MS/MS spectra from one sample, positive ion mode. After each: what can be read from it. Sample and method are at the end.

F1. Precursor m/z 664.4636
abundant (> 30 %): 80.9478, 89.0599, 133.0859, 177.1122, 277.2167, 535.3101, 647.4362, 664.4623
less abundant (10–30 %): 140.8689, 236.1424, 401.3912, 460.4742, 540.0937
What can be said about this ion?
Main product ions: 647.4362 C34H63O11+, 277.2167 C18H29O2+, 133.0859 C6H13O3+, 89.0599 C4H9O2+. Composition C34H66NO11+; not identified further. Confidence 0.99. Eluted at 197 s. Collision energy 23.

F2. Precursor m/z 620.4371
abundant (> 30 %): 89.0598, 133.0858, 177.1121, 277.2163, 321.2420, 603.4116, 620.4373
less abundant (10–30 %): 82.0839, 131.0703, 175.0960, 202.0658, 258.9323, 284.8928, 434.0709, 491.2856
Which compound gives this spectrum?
Assigned ions: 603.4116 C32H59O10+, 321.2420 C20H33O3+, 277.2163 C18H29O2+, 177.1121 C8H17O4+, 133.0858 C6H13O3+, 89.0598 C4H9O2+. Composition C32H62NO10+; not identified further. Class: Benzene and substituted derivatives. Confidence 1.00. Eluted at 200 s. Collision energy 23.

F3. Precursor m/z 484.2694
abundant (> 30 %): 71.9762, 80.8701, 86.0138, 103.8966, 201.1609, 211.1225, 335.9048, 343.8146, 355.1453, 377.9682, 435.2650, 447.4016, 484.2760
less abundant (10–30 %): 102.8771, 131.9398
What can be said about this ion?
No confident match or formula. Eluted at 206 s. Collision energy 23.

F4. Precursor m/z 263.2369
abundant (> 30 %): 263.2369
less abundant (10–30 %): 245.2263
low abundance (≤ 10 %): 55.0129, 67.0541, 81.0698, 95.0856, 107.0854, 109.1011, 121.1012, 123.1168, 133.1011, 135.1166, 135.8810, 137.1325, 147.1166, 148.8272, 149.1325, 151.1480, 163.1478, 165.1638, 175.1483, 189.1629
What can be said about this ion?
Assigned ions: 245.2263 C18H29+, 95.0856 C7H11+. Composition C18H31O+; not identified further. Class: Fatty Acyls. Confidence 1.00. Eluted at 239 s. Collision energy 23.

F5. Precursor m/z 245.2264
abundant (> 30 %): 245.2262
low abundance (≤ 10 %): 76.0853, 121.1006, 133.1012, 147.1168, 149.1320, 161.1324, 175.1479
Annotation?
Composition C18H29+; not identified further. Possibly formed in the source. Confidence 1.00. Eluted at 242 s. Collision energy 23.

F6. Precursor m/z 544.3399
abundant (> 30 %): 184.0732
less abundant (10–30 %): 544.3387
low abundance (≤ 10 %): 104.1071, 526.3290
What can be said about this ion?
lysophosphatidylcholine; LPC 20:4; C28H50NO7P; [M+H]+. Eluted at 254 s. Collision energy 23.

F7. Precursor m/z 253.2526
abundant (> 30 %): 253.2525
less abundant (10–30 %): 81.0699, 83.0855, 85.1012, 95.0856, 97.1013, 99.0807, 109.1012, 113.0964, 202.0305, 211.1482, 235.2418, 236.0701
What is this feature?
Peaks explained: 235.2418 C17H31+, 109.1012 C8H13+, 95.0856 C7H11+. Composition C17H33O+; not identified further. Confidence 0.97. Eluted at 256 s. Collision energy 23.
Ranked candidates for C17H34O2 [M+H-H2O]+: CCCCCCCCCCCC(O)CC(=O)CCC (in silico): 5%; FA 17:0, CCCCCCCCCCCCCCCCC(=O)O: 4%; 2-hydroxyheptadecan-4-one, CCCCCCCCCCCCCC(=O)CC(C)O: 3%; something else: 88%

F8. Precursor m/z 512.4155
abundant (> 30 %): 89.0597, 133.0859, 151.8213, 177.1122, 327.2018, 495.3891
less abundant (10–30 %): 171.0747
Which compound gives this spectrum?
Main product ions: 495.3891 C26H55O8+, 133.0859 C6H13O3+. C26H58NO8+; most likely C26H54O8 as [M+NH4]+. No structure assigned. Class: Organooxygen compounds. Confidence 0.94. Eluted at 269 s. Collision energy 23.
Ranked candidates for C26H54O8 [M+NH4]+: Dodecylheptaglycol, CCCCCCCCCCCCOCCOCCOCCOCCOCCOCCOCCO: 18%; CCCCCCCCCCC(C)OCCOCCOCCOCCOCCOCCOCCO (in silico): 7%; CCCCCCCC(CCCC)OCCOCCOCCOCCOCCOCCOCCO: 6%; something else: 69%

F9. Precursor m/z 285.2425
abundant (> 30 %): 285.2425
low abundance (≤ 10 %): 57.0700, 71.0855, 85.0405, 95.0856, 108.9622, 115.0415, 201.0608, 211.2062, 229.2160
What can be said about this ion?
Fragments: 229.2160 C14H29O2+, 211.2062 C14H27O+, 95.0856 C7H11+, 71.0855 C5H11+, 57.0700 C4H9+. Composition C17H33O3+; not identified further. Confidence 0.99. Eluted at 271 s. Collision energy 23.

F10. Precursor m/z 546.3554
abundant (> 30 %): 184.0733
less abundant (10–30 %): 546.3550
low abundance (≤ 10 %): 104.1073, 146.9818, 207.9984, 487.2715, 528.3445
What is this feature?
Composition C28H53NO7P+; not identified further. Confidence 0.99. Eluted at 275 s. Collision energy 23.

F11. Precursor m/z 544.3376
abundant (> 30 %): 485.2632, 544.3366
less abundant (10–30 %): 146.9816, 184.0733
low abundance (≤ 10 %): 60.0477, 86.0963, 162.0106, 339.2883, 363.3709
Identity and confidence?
C26H52NNaO7P+; most likely C26H52NO7P as [M+Na]+. No structure assigned. Class: Glycerophospholipids. Confidence 0.94. Eluted at 275 s. Collision energy 23.

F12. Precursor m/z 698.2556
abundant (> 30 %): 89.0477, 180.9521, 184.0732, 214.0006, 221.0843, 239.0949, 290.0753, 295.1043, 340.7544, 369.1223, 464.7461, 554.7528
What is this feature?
Unknown. Eluted at 276 s. Collision energy 23.

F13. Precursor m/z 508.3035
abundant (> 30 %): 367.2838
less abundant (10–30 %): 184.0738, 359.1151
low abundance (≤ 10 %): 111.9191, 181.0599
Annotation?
Fragment formulas: 367.2838 C22H39O4+, 184.0738 C5H15NO4P+. Composition C24H47NO8P+; not identified further. Class: Glycerophospholipids. Confidence 0.92. Eluted at 283 s. Collision energy 23.

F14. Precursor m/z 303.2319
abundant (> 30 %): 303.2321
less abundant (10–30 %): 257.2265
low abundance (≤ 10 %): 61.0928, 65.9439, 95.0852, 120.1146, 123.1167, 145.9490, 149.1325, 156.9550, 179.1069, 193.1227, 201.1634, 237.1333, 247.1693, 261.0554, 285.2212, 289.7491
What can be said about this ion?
Fragment formulas: 285.2212 C20H29O+, 257.2265 C19H29+, 247.1693 C16H23O2+, 193.1227 C12H17O2+, 179.1069 C11H15O2+, 149.1325 C11H17+. Composition C20H31O2+; not identified further. Confidence 1.00. Eluted at 285 s. Collision energy 23.

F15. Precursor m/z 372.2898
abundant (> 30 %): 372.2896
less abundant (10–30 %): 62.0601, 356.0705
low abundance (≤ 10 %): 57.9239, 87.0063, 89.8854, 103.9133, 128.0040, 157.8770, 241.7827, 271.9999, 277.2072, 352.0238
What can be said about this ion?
[M+H]+ of NAE 22:6, C24H37NO2 (rule-based lipid annotation). Eluted at 287 s. Collision energy 23.

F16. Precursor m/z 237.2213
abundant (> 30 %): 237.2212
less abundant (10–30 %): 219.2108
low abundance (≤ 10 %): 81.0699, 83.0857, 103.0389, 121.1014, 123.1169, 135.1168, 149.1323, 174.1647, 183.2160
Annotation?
Main product ions: 219.2108 C16H27+, 135.1168 C10H15+. Composition C16H29O+; not identified further. Confidence 1.00. Eluted at 288 s. Collision energy 23.

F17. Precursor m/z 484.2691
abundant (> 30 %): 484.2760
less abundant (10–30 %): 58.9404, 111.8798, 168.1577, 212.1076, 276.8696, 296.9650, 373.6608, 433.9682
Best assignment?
No annotation. Eluted at 292 s. Collision energy 23.

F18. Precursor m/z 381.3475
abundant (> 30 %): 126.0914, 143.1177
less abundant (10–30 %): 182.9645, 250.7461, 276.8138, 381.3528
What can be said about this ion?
Composition C23H45N2O2+; not identified further. Confidence 0.96. Eluted at 295 s. Collision energy 23.

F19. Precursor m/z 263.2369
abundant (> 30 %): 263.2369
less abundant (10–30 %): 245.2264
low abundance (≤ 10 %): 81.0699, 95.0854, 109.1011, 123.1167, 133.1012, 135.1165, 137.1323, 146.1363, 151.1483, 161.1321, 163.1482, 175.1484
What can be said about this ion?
Composition C18H31O+; not identified further. Class: Fatty Acyls. Confidence 1.00. Eluted at 297 s. Collision energy 23.

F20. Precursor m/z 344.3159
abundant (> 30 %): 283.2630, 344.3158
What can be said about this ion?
Composition C20H42NO3+; not identified further. Confidence 0.98. Eluted at 299 s. Collision energy 23.

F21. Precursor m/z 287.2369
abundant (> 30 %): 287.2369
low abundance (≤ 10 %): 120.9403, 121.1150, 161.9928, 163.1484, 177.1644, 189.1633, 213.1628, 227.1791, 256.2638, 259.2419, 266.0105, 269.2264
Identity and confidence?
Main product ions: 269.2264 C20H29+, 259.2419 C19H31+, 227.1791 C17H23+, 213.1628 C16H21+, 189.1633 C14H21+, 177.1644 C13H21+. Composition C20H31O+; not identified further. Confidence 0.99. Eluted at 305 s. Collision energy 23.

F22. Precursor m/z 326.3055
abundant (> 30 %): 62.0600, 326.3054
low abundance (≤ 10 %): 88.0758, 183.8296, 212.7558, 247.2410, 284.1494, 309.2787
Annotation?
Peaks explained: 309.2787 C20H37O2+, 247.2410 C18H31+, 88.0758 C4H10NO+, 62.0600 C2H8NO+. NAE 18:1, C20H39NO2, [M+H]+; N-acylethanolamine by its class-specific fragments. The chain is known only by its carbons and double bonds. Eluted at 306 s. Collision energy 23.

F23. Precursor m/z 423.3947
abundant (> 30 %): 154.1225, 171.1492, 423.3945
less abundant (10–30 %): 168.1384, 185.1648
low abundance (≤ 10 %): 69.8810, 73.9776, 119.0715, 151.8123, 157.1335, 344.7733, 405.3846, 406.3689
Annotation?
Composition C26H51N2O2+; not identified further. Confidence 0.95. Eluted at 313 s. Collision energy 23.

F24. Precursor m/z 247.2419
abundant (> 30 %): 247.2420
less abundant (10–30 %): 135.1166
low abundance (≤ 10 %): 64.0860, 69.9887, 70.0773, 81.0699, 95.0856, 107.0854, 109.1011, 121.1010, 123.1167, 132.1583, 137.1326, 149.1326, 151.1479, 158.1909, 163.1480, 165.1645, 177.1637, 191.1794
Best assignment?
Peaks explained: 163.1480 C12H19+, 149.1326 C11H17+, 135.1166 C10H15+, 121.1010 C9H13+. Composition C18H31+; not identified further. Confidence 1.00. Eluted at 322 s. Collision energy 23.

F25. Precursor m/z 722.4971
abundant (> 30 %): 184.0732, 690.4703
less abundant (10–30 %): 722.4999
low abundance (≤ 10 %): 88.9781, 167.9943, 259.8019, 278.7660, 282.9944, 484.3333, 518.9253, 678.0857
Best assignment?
Composition C37H73NO10P+; not identified further. Confidence 0.98. Eluted at 322 s. Collision energy 23.

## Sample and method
Organism: Homo sapiens
Acquired on: Thermo Orbitrap Exploris 240
Sample metadata: material: cultured fibroblast cells; strain: HFF-hTERT fibroblasts; treatment: HCMV infection (TB40/E-GFP); time: 48 hours post infection; sample source: Primary human fibroblast cells (HFF)
Dataset: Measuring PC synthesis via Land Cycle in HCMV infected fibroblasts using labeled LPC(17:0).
